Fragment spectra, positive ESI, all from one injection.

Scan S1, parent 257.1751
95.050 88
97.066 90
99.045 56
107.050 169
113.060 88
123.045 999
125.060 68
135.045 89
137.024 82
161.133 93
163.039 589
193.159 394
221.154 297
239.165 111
C14H25O4+; most likely C14H24O4 as [M+H]+. No structure assigned. Eluted at 860 s.
Peaks:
  95.050: C6H7O+
  97.066: C6H9O+
  99.045: C5H7O2+
  107.050: C7H7O+
  113.060: C6H9O2+
  123.045: C7H7O2+
  125.060: C7H9O2+
  135.045: C8H7O2+
  161.133: C12H17+ (C2H8O4 lost)
  193.159: C13H21O+ (CH2O2 + H2O lost)
  221.154: C14H21O2+ (2 H2O lost)
  239.165: C14H23O3+ (H2O lost)

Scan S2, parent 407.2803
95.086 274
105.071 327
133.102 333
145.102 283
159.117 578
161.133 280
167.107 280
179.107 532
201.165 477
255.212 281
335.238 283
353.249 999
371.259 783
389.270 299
C24H39O5+; most likely C24H38O5 as [M+H]+. No structure assigned. Class: Steroids and steroid derivatives. Eluted at 861 s.
Peaks:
  95.086: C7H11+
  105.071: C8H9+
  133.102: C10H13+
  145.102: C11H13+
  159.117: C12H15+
  161.133: C12H17+
  167.107: C10H15O2+
  179.107: C11H15O2+
  201.165: C15H21+
  255.212: C19H27+
  335.238: C24H31O+ (H8O4 lost)
  353.249: C24H33O2+ (3 H2O lost)
  371.259: C24H35O3+ (2 H2O lost)
  389.270: C24H37O4+ (H2O lost)

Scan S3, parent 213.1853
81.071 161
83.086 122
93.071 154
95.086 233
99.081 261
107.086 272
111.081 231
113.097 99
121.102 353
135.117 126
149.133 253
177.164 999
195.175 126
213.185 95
C13H25O2+; most likely C13H24O2 as [M+H]+. No structure assigned. Eluted at 862 s.
Peaks:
  81.071: C6H9+
  83.086: C6H11+
  93.071: C7H9+
  95.086: C7H11+
  99.081: C6H11O+
  107.086: C8H11+
  111.081: C7H11O+
  113.097: C7H13O+
  135.117: C10H15+ (C3H10O2 lost)
  149.133: C11H17+ (C2H8O2 lost)
  177.164: C13H21+ (2 H2O lost)
  195.175: C13H23O+ (H2O lost)
  213.185: C13H25O2+ (precursor)

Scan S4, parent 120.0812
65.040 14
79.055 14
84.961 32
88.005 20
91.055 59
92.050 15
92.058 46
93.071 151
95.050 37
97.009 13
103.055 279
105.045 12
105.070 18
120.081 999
The ion is C8H10N+. Eluted at 862 s.
Peaks:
  65.040: C5H5+ (C3H5N lost)
  79.055: C6H7+ (C2H3N lost)
  91.055: C7H7+ (CH3N lost)
  92.050: C6H6N+ (C2H4 lost)
  93.071: C7H9+ (HCN lost)
  103.055: C8H7+ (NH3 lost)
  120.081: C8H10N+ (precursor)

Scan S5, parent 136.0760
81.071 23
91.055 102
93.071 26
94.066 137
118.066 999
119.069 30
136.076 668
The ion is C8H10NO+. Eluted at 863 s.
Peaks:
  91.055: C7H7+ (CH3NO lost)
  94.066: C6H8N+ (C2H2O lost)
  118.066: C8H8N+ (H2O lost)
  136.076: C8H10NO+ (precursor)

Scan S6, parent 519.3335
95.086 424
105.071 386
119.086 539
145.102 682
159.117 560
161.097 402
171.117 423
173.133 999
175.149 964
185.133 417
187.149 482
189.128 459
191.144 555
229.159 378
C30H47O7+; most likely C30H46O7 as [M+H]+. No structure assigned. Eluted at 864 s.
Peaks:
  95.086: C7H11+
  105.071: C8H9+
  119.086: C9H11+
  145.102: C11H13+
  159.117: C12H15+
  161.097: C11H13O+
  171.117: C13H15+
  173.133: C13H17+
  175.149: C13H19+
  185.133: C14H17+
  187.149: C14H19+
  189.128: C13H17O+
  191.144: C13H19O+
  229.159: C16H21O+

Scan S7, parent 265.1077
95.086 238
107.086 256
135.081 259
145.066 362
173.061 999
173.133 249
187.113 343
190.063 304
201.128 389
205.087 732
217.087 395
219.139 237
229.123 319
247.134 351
The ion is C14H17O5+. Eluted at 865 s.
Peaks:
  95.086: C7H11+
  107.086: C8H11+
  135.081: C9H11O+
  145.066: C10H9O+
  173.061: C11H9O2+ (C3H8O3 lost)
  187.113: C13H15O+ (CH2O4 lost)
  190.063: C11H10O3+•
  205.087: C12H13O3+ (C2H4O2 lost)
  217.087: C13H13O3+ (CH4O2 lost)

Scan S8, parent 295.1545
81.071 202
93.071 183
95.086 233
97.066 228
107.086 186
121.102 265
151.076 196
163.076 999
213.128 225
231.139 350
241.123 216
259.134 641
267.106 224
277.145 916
The ion is C16H23O5+. Eluted at 865 s.
Peaks:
  81.071: C6H9+
  93.071: C7H9+
  95.086: C7H11+
  97.066: C6H9O+
  107.086: C8H11+
  121.102: C9H13+
  151.076: C9H11O2+
  163.076: C10H11O2+
  213.128: C15H17O+ (CH6O4 lost)
  231.139: C15H19O2+ (CH2O2 + H2O lost)
  241.123: C16H17O2+ (3 H2O lost)
  259.134: C16H19O3+ (2 H2O lost)
  277.145: C16H21O4+ (H2O lost)

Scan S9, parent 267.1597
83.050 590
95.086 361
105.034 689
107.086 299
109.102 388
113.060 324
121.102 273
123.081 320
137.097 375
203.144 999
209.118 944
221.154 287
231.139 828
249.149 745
The ion is C15H23O4+. Eluted at 867 s.
Peaks:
  83.050: C5H7O+
  95.086: C7H11+
  105.034: C7H5O+
  107.086: C8H11+
  109.102: C8H13+
  113.060: C6H9O2+
  121.102: C9H13+
  123.081: C8H11O+
  137.097: C9H13O+
  203.144: C14H19O+ (CH2O2 + H2O lost)
  209.118: C12H17O3+ (C3H6O lost)
  221.154: C14H21O2+ (CH2O2 lost)
  231.139: C15H19O2+ (2 H2O lost)
  249.149: C15H21O3+ (H2O lost)

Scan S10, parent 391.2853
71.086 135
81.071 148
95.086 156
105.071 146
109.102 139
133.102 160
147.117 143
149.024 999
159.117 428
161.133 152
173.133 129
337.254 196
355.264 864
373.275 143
The ion is C24H39O4+. Class: Steroids and steroid derivatives. Eluted at 867 s.
Peaks:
  71.086: C5H11+
  81.071: C6H9+
  95.086: C7H11+
  105.071: C8H9+
  109.102: C8H13+
  133.102: C10H13+
  147.117: C11H15+
  149.024: C8H5O3+
  159.117: C12H15+
  161.133: C12H17+
  173.133: C13H17+
  337.254: C24H33O+ (3 H2O lost)
  355.264: C24H35O2+ (2 H2O lost)
  373.275: C24H37O3+ (H2O lost)

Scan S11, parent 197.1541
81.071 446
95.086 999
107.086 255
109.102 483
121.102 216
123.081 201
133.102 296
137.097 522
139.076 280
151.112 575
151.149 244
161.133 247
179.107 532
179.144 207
The ion is C12H21O2+. Eluted at 867 s.
Peaks:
  81.071: C6H9+
  95.086: C7H11+
  107.086: C8H11+ (C4H10O2 lost)
  109.102: C8H13+ (C4H8O2 lost)
  121.102: C9H13+ (C3H8O2 lost)
  123.081: C8H11O+ (C4H10O lost)
  133.102: C10H13+ (C2H8O2 lost)
  137.097: C9H13O+ (C3H8O lost)
  139.076: C8H11O2+ (C4H10 lost)
  151.112: C10H15O+ (C2H6O lost)
  151.149: C11H19+ (CH2O2 lost)
  161.133: C12H17+ (2 H2O lost)
  179.144: C12H19O+ (H2O lost)

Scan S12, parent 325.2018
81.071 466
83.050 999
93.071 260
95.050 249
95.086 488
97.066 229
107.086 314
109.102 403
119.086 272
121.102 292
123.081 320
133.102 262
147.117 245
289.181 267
The ion is C18H29O5+. Eluted at 867 s.
Peaks:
  81.071: C6H9+
  83.050: C5H7O+
  93.071: C7H9+
  95.050: C6H7O+
  95.086: C7H11+
  97.066: C6H9O+
  107.086: C8H11+
  109.102: C8H13+
  119.086: C9H11+
  121.102: C9H13+
  123.081: C8H11O+
  133.102: C10H13+
  147.117: C11H15+
  289.181: C18H25O3+ (2 H2O lost)

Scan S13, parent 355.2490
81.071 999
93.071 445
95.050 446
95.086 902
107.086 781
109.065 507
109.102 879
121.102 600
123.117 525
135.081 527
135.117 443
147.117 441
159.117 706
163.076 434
Tentative composition C20H35O5+. Eluted at 867 s.
Peaks:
  81.071: C6H9+
  93.071: C7H9+
  95.050: C6H7O+
  95.086: C7H11+
  107.086: C8H11+
  109.065: C7H9O+
  109.102: C8H13+
  121.102: C9H13+
  123.117: C9H15+
  135.081: C9H11O+
  135.117: C10H15+
  147.117: C11H15+
  159.117: C12H15+
  163.076: C10H11O2+

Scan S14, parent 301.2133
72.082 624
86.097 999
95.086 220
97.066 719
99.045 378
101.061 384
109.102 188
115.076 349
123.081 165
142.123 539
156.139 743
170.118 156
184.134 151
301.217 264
C15H29N2O4+; most likely C15H28N2O4 as [M+H]+. No structure assigned. Eluted at 868 s.
Peaks:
  72.082: C4H10N+
  86.097: C5H12N+
  95.086: C7H11+
  97.066: C6H9O+
  99.045: C5H7O2+
  101.061: C5H9O2+
  109.102: C8H13+
  115.076: C6H11O2+
  123.081: C8H11O+
  142.123: C8H16NO+
  156.139: C9H18NO+
  170.118: C9H16NO2+
  184.134: C10H18NO2+
  301.217: C15H29N2O4+ (precursor)

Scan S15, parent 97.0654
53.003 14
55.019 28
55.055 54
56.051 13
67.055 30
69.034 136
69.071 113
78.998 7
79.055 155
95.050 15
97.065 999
The ion is C6H9O+. Eluted at 868 s.
Peaks:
  53.003: C3HO+ (C3H8 lost)
  55.019: C3H3O+ (C3H6 lost)
  55.055: C4H7+ (C2H2O lost)
  67.055: C5H7+ (CH2O lost)
  69.034: C4H5O+ (C2H4 lost)
  69.071: C5H9+ (CO lost)
  79.055: C6H7+ (H2O lost)
  97.065: C6H9O+ (precursor)

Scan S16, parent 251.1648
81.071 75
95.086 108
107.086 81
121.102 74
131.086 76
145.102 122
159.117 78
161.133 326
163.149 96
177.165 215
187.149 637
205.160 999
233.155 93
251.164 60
C15H23O3+; most likely C15H22O3 as [M+H]+. No structure assigned. Eluted at 869 s.
Peaks:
  81.071: C6H9+
  95.086: C7H11+
  107.086: C8H11+
  121.102: C9H13+
  131.086: C10H11+
  145.102: C11H13+
  159.117: C12H15+ (C3H8O3 lost)
  161.133: C12H17+ (C3H6O3 lost)
  163.149: C12H19+ (C3H4O3 lost)
  177.165: C13H21+ (C2H2O3 lost)
  187.149: C14H19+ (CH2O2 + H2O lost)
  205.160: C14H21O+ (CH2O2 lost)
  233.155: C15H21O2+ (H2O lost)
  251.164: C15H23O3+ (precursor)

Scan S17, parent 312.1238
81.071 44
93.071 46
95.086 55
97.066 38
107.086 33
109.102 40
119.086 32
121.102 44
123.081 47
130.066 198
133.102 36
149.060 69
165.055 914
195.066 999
The ion is C18H18NO4+. Eluted at 872 s.
Peaks:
  81.071: C6H9+
  93.071: C7H9+
  95.086: C7H11+
  109.102: C8H13+
  121.102: C9H13+
  123.081: C8H11O+
  130.066: C9H8N+
  149.060: C9H9O2+
  165.055: C9H9O3+
  195.066: C10H11O4+

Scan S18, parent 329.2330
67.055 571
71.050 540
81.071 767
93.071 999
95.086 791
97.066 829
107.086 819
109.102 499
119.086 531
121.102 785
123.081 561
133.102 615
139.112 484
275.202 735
The ion is C18H33O5+. Eluted at 873 s.
Peaks:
  67.055: C5H7+
  71.050: C4H7O+
  81.071: C6H9+
  93.071: C7H9+
  95.086: C7H11+
  97.066: C6H9O+
  107.086: C8H11+
  109.102: C8H13+
  119.086: C9H11+
  121.102: C9H13+
  123.081: C8H11O+
  133.102: C10H13+
  139.112: C9H15O+
  275.202: C18H27O2+ (3 H2O lost)

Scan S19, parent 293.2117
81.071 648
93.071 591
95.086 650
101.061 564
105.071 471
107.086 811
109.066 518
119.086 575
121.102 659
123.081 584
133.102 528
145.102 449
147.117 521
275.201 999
The ion is C18H29O3+. Class: Fatty Acyls. Eluted at 873 s.
Peaks:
  81.071: C6H9+
  93.071: C7H9+
  95.086: C7H11+
  101.061: C5H9O2+
  105.071: C8H9+
  107.086: C8H11+
  109.066: C7H9O+
  119.086: C9H11+
  121.102: C9H13+
  123.081: C8H11O+
  133.102: C10H13+
  145.102: C11H13+
  147.117: C11H15+
  275.201: C18H27O2+ (H2O lost)

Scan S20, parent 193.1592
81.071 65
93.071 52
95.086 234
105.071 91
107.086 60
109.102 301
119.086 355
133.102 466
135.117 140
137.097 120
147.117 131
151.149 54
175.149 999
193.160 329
The ion is C13H21O+. Eluted at 874 s.
Peaks:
  81.071: C6H9+
  93.071: C7H9+
  95.086: C7H11+ (C6H10O lost)
  105.071: C8H9+ (C5H12O lost)
  107.086: C8H11+ (C5H10O lost)
  109.102: C8H13+ (C5H8O lost)
  119.086: C9H11+ (C4H10O lost)
  133.102: C10H13+ (C3H8O lost)
  135.117: C10H15+ (C3H6O lost)
  137.097: C9H13O+ (C4H8 lost)
  147.117: C11H15+ (C2H6O lost)
  151.149: C11H19+ (C2H2O lost)
  175.149: C13H19+ (H2O lost)
  193.160: C13H21O+ (precursor)

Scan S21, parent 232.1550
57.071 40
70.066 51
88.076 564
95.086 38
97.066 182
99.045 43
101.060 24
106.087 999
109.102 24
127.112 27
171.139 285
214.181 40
The ion is C11H22NO4+. Eluted at 874 s.
Peaks:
  97.066: C6H9O+
  99.045: C5H7O2+
  171.139: C10H19O2+ (CH3NO2 lost)

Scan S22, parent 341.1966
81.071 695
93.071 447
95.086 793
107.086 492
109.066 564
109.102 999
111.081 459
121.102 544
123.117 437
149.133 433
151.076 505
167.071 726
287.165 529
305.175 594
The ion is C18H29O6+. Eluted at 874 s.
Peaks:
  81.071: C6H9+
  93.071: C7H9+
  95.086: C7H11+
  107.086: C8H11+
  109.066: C7H9O+
  109.102: C8H13+
  111.081: C7H11O+
  121.102: C9H13+
  123.117: C9H15+
  149.133: C11H17+
  151.076: C9H11O2+
  167.071: C9H11O3+
  287.165: C18H23O3+ (3 H2O lost)
  305.175: C18H25O4+ (2 H2O lost)

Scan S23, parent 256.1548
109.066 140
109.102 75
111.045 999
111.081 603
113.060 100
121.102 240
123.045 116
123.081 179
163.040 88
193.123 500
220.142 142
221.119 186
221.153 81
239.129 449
C13H22NO4+; most likely C13H18O4 as [M+NH4]+. No structure assigned. Eluted at 874 s.
Peaks:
  109.066: C7H9O+
  109.102: C8H13+
  111.045: C6H7O2+
  111.081: C7H11O+
  113.060: C6H9O2+
  121.102: C9H13+
  123.045: C7H7O2+
  123.081: C8H11O+
  193.123: C12H17O2+ (CH5NO2 lost)
  221.119: C13H17O3+ (H2O + NH3 lost)
  239.129: C13H19O4+ (NH3 lost)

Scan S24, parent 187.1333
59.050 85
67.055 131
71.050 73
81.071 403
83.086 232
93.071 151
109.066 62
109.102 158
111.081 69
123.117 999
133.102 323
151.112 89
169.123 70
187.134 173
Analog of 3-hydroxy-8-undecenoic acid (CCC=CCCCCC(O)CC(=O)O); mass difference -14.0157, -CH2. That gives C10H18O3 ([M+H]+). The formula is firmer than the structure. Eluted at 875 s.
Peaks:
  59.050: C3H7O+
  67.055: C5H7+
  71.050: C4H7O+
  81.071: C6H9+
  83.086: C6H11+
  93.071: C7H9+ (C3H10O3 lost)
  109.066: C7H9O+ (C3H10O2 lost)
  109.102: C8H13+ (C2H6O3 lost)
  123.117: C9H15+ (CH2O2 + H2O lost)
  133.102: C10H13+ (3 H2O lost)
  151.112: C10H15O+ (2 H2O lost)
  169.123: C10H17O2+ (H2O lost)
  187.134: C10H19O3+ (precursor)

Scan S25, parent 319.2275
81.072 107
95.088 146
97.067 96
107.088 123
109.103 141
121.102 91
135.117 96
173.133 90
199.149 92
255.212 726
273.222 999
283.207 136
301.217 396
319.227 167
The ion is C20H31O3+. Eluted at 876 s.
Peaks:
  121.102: C9H13+
  135.117: C10H15+
  173.133: C13H17+
  199.149: C15H19+
  255.212: C19H27+ (CH2O2 + H2O lost)
  273.222: C19H29O+ (CH2O2 lost)
  283.207: C20H27O+ (2 H2O lost)
  301.217: C20H29O2+ (H2O lost)
  319.227: C20H31O3+ (precursor)

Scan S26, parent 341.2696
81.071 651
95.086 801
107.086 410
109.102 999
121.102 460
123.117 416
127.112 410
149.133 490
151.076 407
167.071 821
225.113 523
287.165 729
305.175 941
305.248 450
C20H37O4+; most likely C20H36O4 as [M+H]+. No structure assigned. Eluted at 876 s.
Peaks:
  81.071: C6H9+
  95.086: C7H11+
  107.086: C8H11+
  109.102: C8H13+
  121.102: C9H13+
  123.117: C9H15+
  127.112: C8H15O+
  149.133: C11H17+
  151.076: C9H11O2+
  167.071: C9H11O3+
  305.248: C20H33O2+ (2 H2O lost)

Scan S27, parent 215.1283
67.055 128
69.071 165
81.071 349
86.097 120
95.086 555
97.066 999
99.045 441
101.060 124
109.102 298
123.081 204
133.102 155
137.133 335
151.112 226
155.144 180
Formula only (level 4): C11H18O4, [M+H]+. Eluted at 876 s.
Peaks:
  67.055: C5H7+
  69.071: C5H9+
  81.071: C6H9+
  95.086: C7H11+
  97.066: C6H9O+
  99.045: C5H7O2+
  101.060: C5H9O2+
  109.102: C8H13+
  123.081: C8H11O+ (C3H8O3 lost)
  133.102: C10H13+ (CH6O4 lost)
  137.133: C10H17+ (CH2O4 lost)
  151.112: C10H15O+ (CH2O2 + H2O lost)

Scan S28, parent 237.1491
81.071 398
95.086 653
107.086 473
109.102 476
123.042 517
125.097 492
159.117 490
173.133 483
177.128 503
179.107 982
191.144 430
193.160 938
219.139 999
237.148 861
Precursor ion composition C14H21O3+; no structure assigned. Eluted at 878 s.
Peaks:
  81.071: C6H9+
  95.086: C7H11+
  107.086: C8H11+
  109.102: C8H13+
  125.097: C8H13O+
  159.117: C12H15+ (C2H6O3 lost)
  173.133: C13H17+ (CH2O2 + H2O lost)
  177.128: C12H17O+ (C2H4O2 lost)
  179.107: C11H15O2+ (C3H6O lost)
  191.144: C13H19O+ (CH2O2 lost)
  193.160: C13H21O+ (CO2 lost)
  219.139: C14H19O2+ (H2O lost)
  237.148: C14H21O3+ (precursor)

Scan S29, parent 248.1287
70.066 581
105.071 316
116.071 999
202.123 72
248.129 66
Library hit: O=C(O)C1CCCN1C(=O)CCc1ccccc1; C14H17NO3; [M+H]+. A positional isomer or stereoisomer could give the same spectrum. Eluted at 880 s.
Peaks:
  70.066: C4H8N+ pyrrolinium (proline/pyrrolidine immonium)
  105.071: C8H9+ from *CCc1ccccc1
  116.071: C5H10NO2+ from *N1CCCC1C(=O)O
  202.123: C13H16NO+ (CH2O2 lost)
  248.129: C14H18NO3+ (precursor)

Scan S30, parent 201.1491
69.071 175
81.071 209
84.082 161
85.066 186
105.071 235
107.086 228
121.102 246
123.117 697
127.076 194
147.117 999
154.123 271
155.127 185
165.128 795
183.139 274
Precursor ion composition C11H21O3+; no structure assigned. Eluted at 880 s.
Peaks:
  69.071: C5H9+
  81.071: C6H9+
  85.066: C5H9O+
  105.071: C8H9+ (C3H12O3 lost)
  107.086: C8H11+ (C3H10O3 lost)
  121.102: C9H13+ (C2H8O3 lost)
  123.117: C9H15+ (C2H6O3 lost)
  127.076: C7H11O2+ (C4H10O lost)
  147.117: C11H15+ (3 H2O lost)
  165.128: C11H17O+ (2 H2O lost)
  183.139: C11H19O2+ (H2O lost)

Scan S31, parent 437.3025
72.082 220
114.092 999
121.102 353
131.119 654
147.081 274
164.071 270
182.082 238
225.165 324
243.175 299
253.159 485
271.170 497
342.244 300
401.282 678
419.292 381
The ion is C24H41N2O5+. Eluted at 880 s.
Peaks:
  72.082: C4H10N+
  114.092: C6H12NO+
  121.102: C9H13+
  131.119: C6H15N2O+
  147.081: C10H11O+
  164.071: C9H10NO2+
  182.082: C9H12NO3+
  225.165: C17H21+
  243.175: C17H23O+
  342.244: C22H32NO2+ (C2H9NO3 lost)
  401.282: C24H37N2O3+ (2 H2O lost)
  419.292: C24H39N2O4+ (H2O lost)

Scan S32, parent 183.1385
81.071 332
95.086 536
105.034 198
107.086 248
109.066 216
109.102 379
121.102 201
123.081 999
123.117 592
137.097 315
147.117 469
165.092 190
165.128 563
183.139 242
The ion is C11H19O2+. May be an in-source fragment of S30. Eluted at 880 s.
Peaks:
  81.071: C6H9+
  95.086: C7H11+ (C4H8O2 lost)
  107.086: C8H11+ (C3H8O2 lost)
  109.066: C7H9O+ (C4H10O lost)
  109.102: C8H13+ (C3H6O2 lost)
  121.102: C9H13+ (C2H6O2 lost)
  123.081: C8H11O+ (C3H8O lost)
  123.117: C9H15+ (C2H4O2 lost)
  137.097: C9H13O+ (C2H6O lost)
  147.117: C11H15+ (2 H2O lost)
  165.128: C11H17O+ (H2O lost)
  183.139: C11H19O2+ (precursor)

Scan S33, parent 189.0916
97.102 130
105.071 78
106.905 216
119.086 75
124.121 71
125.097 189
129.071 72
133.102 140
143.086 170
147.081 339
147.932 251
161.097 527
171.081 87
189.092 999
The ion is C12H13O2+. Eluted at 881 s.
Peaks:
  105.071: C8H9+ (C4H4O2 lost)
  119.086: C9H11+ (C3H2O2 lost)
  129.071: C10H9+ (C2H4O2 lost)
  133.102: C10H13+ (C2O2 lost)
  143.086: C11H11+ (CH2O2 lost)
  147.081: C10H11O+ (C2H2O lost)
  161.097: C11H13O+ (CO lost)
  171.081: C12H11O+ (H2O lost)
  189.092: C12H13O2+ (precursor)

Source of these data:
Sample origin: Mus musculus
Mass spectrometer: Q-Exactive
Study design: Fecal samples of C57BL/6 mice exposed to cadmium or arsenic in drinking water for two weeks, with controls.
Method: nanoLC Q-Exactive positive DDA
Strain: C57BL/6
Material: feces
Medium: drinking water
Time: 2 weeks exposure
Title: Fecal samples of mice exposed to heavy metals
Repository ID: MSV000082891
